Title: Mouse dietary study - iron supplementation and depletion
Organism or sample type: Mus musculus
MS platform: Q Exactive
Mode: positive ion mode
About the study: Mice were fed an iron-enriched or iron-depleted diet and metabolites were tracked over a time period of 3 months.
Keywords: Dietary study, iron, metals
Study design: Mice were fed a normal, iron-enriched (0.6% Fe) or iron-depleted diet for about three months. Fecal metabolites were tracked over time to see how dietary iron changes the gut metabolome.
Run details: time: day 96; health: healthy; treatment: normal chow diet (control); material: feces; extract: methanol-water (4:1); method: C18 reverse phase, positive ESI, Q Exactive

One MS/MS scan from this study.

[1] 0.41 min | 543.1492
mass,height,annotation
159.0286,2,
185.0427,2,C6H10NaO5+
201.0372,6,
203.0528,8,C6H12NaO6+
275.0748,5,
277.0897,2,
291.0714,3,
303.0690,2,
319.1016,2,C11H20NaO9+
345.0820,3,
363.0901,48,C12H20NaO11+
381.1015,25,
525.1434,2,
543.1523,100,C25H28NaO12+ precursor
-> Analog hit: Geniposidic acid | O=C(O)C1=COC(OC2OC(CO)C(O)C(O)C2O)C2C(CO)=CCC12 | [M+Na]+ | delta +146.0368 | +C9H6O2. (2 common, 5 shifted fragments) So [M+Na]+ of C25H28O12. The scaffold is a hypothesis.
